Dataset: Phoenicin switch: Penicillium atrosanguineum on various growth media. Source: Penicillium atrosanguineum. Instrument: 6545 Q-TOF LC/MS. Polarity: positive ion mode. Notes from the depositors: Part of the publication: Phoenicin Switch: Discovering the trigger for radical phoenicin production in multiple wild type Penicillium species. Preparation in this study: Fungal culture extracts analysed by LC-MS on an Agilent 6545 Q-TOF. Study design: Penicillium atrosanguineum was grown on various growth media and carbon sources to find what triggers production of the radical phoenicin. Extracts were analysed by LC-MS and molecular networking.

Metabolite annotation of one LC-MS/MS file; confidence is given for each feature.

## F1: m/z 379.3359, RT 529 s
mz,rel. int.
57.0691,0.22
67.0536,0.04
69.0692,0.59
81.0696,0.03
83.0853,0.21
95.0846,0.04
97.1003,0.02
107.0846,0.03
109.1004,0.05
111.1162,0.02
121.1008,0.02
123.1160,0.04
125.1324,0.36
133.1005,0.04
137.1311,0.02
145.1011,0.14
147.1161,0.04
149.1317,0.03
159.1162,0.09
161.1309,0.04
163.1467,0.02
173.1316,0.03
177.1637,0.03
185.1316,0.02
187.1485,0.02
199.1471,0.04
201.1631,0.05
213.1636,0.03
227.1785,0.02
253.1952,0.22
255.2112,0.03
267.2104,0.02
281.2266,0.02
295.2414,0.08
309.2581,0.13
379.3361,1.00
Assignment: Composition C28H43+; not identified further. Class: Steroids and steroid derivatives.
Candidates, with the chance of each: Ergosterol, CC(C)C(C)C=CC(C)C1CCC2C3=CC=C4CC(O)CCC4(C)C3CCC21C as [M+H-H2O]+: 0.26; CC(C)C(C)C=CC(C)C1CCC2C3C(O)C=C4CC(O)CCC4(C)C3CCC12C as [M+H-2H2O]+: 0.08; CC1=C(C=CC2=CCCC3(C)C2CCC3C(C)C=CC(C)C(C)C)CC(O)CC1 as [M+H-H2O]+: 0.04; ergosta-7,22-diene-3beta,6beta-diol, CC(C)C(C)C=CC(C)C1CCC2C3=CC(O)C4CC(O)CCC4(C)C3CCC21C as [M+H-2H2O]+: 0.03; something else: 0.59

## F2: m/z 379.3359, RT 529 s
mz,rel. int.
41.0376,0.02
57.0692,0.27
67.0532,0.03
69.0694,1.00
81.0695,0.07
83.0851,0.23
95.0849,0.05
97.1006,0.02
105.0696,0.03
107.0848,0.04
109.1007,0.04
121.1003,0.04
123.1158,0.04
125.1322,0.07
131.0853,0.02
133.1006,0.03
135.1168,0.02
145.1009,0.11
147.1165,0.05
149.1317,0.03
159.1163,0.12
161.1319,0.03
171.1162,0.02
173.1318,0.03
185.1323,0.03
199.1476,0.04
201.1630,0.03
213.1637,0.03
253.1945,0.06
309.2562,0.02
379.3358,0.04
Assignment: Composition C28H43+; not identified further. Class: Steroids and steroid derivatives.
Candidates, with the chance of each: Ergosterol, CC(C)C(C)C=CC(C)C1CCC2C3=CC=C4CC(O)CCC4(C)C3CCC21C as [M+H-H2O]+: 0.26; CC(C)C(C)C=CC(C)C1CCC2C3C(O)C=C4CC(O)CCC4(C)C3CCC12C as [M+H-2H2O]+: 0.08; CC1=C(C=CC2=CCCC3(C)C2CCC3C(C)C=CC(C)C(C)C)CC(O)CC1 as [M+H-H2O]+: 0.04; ergosta-7,22-diene-3beta,6beta-diol, CC(C)C(C)C=CC(C)C1CCC2C3=CC(O)C4CC(O)CCC4(C)C3CCC21C as [M+H-2H2O]+: 0.03; something else: 0.59

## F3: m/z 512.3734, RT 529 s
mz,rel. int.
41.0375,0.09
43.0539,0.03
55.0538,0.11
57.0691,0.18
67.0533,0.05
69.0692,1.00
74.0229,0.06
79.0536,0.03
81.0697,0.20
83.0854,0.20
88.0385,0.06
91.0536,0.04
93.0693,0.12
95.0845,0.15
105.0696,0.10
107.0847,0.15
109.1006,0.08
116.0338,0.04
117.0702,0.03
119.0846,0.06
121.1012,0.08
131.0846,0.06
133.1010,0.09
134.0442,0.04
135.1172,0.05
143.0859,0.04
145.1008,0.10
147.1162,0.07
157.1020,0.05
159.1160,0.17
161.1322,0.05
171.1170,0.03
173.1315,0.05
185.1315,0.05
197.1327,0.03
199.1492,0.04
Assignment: Composition C32H50NO4+; not identified further. Class: Steroids and steroid derivatives.

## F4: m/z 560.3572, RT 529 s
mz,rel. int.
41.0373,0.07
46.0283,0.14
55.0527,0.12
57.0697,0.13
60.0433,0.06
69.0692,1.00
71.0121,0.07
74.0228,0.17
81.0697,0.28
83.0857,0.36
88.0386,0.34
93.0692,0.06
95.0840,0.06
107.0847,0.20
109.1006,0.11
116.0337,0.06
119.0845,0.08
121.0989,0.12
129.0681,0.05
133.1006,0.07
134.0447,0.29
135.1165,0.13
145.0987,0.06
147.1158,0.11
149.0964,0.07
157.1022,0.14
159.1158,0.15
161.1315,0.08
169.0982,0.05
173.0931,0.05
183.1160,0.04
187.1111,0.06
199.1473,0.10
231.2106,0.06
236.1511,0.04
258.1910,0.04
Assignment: Likely formula C32H49NO7 ([M+H]+, ion C32H50NO7+). Class: Steroids and steroid derivatives.

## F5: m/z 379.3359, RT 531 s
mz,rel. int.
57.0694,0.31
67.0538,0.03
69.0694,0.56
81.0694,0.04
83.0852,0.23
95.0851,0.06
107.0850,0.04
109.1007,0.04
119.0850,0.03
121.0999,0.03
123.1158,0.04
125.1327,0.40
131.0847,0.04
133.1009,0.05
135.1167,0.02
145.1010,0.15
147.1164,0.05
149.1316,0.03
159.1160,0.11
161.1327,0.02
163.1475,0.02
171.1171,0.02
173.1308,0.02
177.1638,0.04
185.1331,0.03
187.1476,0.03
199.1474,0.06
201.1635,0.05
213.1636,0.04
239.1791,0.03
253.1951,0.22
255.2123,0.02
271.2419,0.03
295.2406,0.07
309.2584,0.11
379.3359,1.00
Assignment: Composition C28H43+; not identified further. Class: Steroids and steroid derivatives.
Candidates, with the chance of each: Ergosterol, CC(C)C(C)C=CC(C)C1CCC2C3=CC=C4CC(O)CCC4(C)C3CCC21C as [M+H-H2O]+: 0.26; CC(C)C(C)C=CC(C)C1CCC2C3C(O)C=C4CC(O)CCC4(C)C3CCC12C as [M+H-2H2O]+: 0.08; CC1=C(C=CC2=CCCC3(C)C2CCC3C(C)C=CC(C)C(C)C)CC(O)CC1 as [M+H-H2O]+: 0.04; ergosta-7,22-diene-3beta,6beta-diol, CC(C)C(C)C=CC(C)C1CCC2C3=CC(O)C4CC(O)CCC4(C)C3CCC21C as [M+H-2H2O]+: 0.03; something else: 0.59

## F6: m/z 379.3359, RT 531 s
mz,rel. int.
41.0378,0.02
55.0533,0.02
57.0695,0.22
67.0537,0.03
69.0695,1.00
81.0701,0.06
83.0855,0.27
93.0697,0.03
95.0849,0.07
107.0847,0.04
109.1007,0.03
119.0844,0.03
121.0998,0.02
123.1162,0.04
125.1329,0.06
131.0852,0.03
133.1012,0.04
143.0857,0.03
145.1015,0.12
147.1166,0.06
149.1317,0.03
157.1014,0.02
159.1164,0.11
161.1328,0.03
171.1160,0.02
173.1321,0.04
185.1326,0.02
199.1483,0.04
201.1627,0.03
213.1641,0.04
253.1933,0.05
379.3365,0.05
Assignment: Composition C28H43+; not identified further. Class: Steroids and steroid derivatives.
Candidates, with the chance of each: Ergosterol, CC(C)C(C)C=CC(C)C1CCC2C3=CC=C4CC(O)CCC4(C)C3CCC21C as [M+H-H2O]+: 0.26; CC(C)C(C)C=CC(C)C1CCC2C3C(O)C=C4CC(O)CCC4(C)C3CCC12C as [M+H-2H2O]+: 0.08; CC1=C(C=CC2=CCCC3(C)C2CCC3C(C)C=CC(C)C(C)C)CC(O)CC1 as [M+H-H2O]+: 0.04; ergosta-7,22-diene-3beta,6beta-diol, CC(C)C(C)C=CC(C)C1CCC2C3=CC(O)C4CC(O)CCC4(C)C3CCC21C as [M+H-2H2O]+: 0.03; something else: 0.59

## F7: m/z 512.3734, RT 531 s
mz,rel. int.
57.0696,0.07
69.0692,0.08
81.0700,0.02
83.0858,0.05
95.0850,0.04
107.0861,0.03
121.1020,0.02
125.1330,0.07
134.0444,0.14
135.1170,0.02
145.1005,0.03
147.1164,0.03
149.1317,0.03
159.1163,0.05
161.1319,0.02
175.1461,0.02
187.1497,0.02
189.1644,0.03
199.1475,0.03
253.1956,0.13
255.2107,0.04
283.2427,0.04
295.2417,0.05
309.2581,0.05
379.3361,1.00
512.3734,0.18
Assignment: Composition C32H50NO4+; not identified further. Class: Steroids and steroid derivatives.

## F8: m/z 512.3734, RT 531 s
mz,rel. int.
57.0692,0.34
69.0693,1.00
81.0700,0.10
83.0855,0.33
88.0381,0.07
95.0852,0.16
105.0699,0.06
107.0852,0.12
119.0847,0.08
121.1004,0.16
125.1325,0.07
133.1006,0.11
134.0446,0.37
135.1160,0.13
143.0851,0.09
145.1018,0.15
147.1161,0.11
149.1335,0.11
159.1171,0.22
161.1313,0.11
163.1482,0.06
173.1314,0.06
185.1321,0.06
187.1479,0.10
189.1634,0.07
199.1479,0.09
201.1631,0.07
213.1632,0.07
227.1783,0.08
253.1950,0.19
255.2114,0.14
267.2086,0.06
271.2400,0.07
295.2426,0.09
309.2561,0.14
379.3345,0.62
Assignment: Tentative composition C32H50NO4+.

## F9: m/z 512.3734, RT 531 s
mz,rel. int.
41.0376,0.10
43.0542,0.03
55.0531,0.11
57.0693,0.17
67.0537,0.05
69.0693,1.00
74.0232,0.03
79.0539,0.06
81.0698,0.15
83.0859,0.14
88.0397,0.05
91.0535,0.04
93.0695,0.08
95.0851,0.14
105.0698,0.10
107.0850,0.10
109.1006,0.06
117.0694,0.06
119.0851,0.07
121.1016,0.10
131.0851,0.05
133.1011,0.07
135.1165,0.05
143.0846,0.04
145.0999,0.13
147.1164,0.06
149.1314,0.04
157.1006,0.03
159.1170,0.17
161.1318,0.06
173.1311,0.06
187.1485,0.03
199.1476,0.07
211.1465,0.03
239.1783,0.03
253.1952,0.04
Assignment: Composition C32H50NO4+; not identified further. Class: Steroids and steroid derivatives.

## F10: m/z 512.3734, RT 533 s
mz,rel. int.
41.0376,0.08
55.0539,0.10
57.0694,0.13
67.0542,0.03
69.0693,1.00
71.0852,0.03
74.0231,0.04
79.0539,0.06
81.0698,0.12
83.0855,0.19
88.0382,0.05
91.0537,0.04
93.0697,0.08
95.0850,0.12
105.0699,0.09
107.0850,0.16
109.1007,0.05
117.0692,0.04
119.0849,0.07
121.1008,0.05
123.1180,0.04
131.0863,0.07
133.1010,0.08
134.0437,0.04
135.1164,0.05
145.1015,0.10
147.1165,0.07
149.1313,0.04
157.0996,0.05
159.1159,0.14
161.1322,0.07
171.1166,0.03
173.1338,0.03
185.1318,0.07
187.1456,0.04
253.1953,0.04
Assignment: Composition C32H50NO4+; not identified further. Class: Steroids and steroid derivatives.

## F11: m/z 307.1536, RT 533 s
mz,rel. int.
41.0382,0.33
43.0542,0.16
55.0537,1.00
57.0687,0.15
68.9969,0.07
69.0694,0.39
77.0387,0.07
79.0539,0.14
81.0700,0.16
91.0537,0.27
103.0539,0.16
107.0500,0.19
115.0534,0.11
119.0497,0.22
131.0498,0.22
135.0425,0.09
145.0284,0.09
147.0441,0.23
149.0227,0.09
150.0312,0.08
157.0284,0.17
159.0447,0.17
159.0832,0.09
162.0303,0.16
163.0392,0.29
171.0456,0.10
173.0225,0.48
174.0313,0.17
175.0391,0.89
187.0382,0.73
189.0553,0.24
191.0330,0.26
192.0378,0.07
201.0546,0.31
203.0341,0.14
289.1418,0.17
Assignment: Likely formula C17H22O5 ([M+H]+, ion C17H23O5+).
Candidates for C17H22O5 [M+H]+, with the chance of each: CCCCCCCC1CC2=CC(=O)C(C(=O)O)=C(O)C2=CO1: 0.15; something else: 0.85

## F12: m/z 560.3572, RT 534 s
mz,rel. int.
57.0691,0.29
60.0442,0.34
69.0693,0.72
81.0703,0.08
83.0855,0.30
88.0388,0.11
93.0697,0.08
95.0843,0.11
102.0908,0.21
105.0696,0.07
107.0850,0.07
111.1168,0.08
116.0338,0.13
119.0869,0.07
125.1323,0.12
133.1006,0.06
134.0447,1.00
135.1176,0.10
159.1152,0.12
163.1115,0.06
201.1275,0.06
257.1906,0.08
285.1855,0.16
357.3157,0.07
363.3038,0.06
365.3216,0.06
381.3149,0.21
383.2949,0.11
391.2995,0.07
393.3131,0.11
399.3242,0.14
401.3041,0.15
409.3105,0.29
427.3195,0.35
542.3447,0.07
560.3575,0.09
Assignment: Likely formula C32H49NO7 ([M+H]+, ion C32H50NO7+).

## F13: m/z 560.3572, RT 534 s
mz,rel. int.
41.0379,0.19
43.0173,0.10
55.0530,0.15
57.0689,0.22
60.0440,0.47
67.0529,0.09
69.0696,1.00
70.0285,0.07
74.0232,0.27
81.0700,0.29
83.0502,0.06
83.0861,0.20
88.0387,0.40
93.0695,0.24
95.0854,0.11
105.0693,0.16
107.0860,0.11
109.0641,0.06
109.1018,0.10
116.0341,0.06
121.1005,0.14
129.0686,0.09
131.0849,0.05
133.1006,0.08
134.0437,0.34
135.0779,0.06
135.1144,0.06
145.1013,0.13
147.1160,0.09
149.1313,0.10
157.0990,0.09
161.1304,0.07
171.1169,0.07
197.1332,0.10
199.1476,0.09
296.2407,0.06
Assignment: Composition C32H50NO7+; not identified further. Class: Steroids and steroid derivatives.

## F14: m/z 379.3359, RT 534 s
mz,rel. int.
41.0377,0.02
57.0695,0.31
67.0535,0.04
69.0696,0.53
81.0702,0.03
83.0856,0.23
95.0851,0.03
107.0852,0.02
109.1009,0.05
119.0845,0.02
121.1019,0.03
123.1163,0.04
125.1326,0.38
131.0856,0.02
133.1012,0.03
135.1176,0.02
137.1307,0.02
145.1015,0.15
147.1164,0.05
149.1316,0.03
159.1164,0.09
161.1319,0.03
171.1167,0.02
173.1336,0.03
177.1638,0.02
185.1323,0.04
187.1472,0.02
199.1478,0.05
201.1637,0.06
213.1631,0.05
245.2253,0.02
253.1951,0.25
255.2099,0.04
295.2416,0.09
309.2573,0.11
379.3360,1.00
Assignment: Composition C28H43+; not identified further. Class: Steroids and steroid derivatives.
Candidates, with the chance of each: Ergosterol, CC(C)C(C)C=CC(C)C1CCC2C3=CC=C4CC(O)CCC4(C)C3CCC21C as [M+H-H2O]+: 0.26; CC(C)C(C)C=CC(C)C1CCC2C3C(O)C=C4CC(O)CCC4(C)C3CCC12C as [M+H-2H2O]+: 0.08; CC1=C(C=CC2=CCCC3(C)C2CCC3C(C)C=CC(C)C(C)C)CC(O)CC1 as [M+H-H2O]+: 0.04; ergosta-7,22-diene-3beta,6beta-diol, CC(C)C(C)C=CC(C)C1CCC2C3=CC(O)C4CC(O)CCC4(C)C3CCC21C as [M+H-2H2O]+: 0.03; something else: 0.59

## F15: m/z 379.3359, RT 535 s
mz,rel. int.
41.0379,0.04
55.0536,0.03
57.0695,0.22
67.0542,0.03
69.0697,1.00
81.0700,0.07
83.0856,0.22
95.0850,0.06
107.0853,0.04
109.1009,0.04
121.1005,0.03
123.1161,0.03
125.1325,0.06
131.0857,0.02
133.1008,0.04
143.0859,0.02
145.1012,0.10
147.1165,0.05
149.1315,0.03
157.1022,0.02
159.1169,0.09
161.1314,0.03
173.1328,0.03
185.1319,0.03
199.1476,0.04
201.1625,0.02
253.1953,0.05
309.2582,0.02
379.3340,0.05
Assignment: Composition C28H43+; not identified further. Class: Steroids and steroid derivatives.
Candidates, with the chance of each: Ergosterol, CC(C)C(C)C=CC(C)C1CCC2C3=CC=C4CC(O)CCC4(C)C3CCC21C as [M+H-H2O]+: 0.26; CC(C)C(C)C=CC(C)C1CCC2C3C(O)C=C4CC(O)CCC4(C)C3CCC12C as [M+H-2H2O]+: 0.08; CC1=C(C=CC2=CCCC3(C)C2CCC3C(C)C=CC(C)C(C)C)CC(O)CC1 as [M+H-H2O]+: 0.04; ergosta-7,22-diene-3beta,6beta-diol, CC(C)C(C)C=CC(C)C1CCC2C3=CC(O)C4CC(O)CCC4(C)C3CCC21C as [M+H-2H2O]+: 0.03; something else: 0.59

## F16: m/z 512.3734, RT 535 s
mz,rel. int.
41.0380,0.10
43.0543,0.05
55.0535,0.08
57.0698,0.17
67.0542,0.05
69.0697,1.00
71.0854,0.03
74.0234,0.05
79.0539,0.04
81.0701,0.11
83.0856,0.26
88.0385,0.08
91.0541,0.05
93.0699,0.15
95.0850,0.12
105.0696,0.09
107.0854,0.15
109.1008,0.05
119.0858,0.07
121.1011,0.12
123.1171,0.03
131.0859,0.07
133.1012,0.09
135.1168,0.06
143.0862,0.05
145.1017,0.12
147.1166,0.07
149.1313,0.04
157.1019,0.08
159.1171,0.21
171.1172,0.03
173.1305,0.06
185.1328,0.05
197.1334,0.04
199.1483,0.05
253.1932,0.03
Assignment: Composition C32H50NO4+; not identified further. Class: Steroids and steroid derivatives.

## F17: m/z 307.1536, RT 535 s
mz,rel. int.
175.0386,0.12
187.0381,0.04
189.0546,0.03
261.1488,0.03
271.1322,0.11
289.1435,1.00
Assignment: Likely formula C17H22O5 ([M+H]+, ion C17H23O5+).

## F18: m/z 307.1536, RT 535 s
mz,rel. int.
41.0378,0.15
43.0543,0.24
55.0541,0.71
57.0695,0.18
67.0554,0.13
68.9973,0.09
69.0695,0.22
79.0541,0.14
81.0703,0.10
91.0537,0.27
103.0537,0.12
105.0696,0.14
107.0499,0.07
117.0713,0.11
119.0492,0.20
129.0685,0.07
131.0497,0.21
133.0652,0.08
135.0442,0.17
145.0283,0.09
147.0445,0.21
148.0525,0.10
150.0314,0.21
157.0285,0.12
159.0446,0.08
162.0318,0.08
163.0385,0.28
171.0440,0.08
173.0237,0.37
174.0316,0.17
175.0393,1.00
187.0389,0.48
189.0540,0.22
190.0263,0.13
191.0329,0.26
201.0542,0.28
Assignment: Likely formula C17H22O5 ([M+H]+, ion C17H23O5+).
Candidates for C17H22O5 [M+H]+, with the chance of each: CCCCCCCC1CC2=CC(=O)C(C(=O)O)=C(O)C2=CO1: 0.15; something else: 0.85
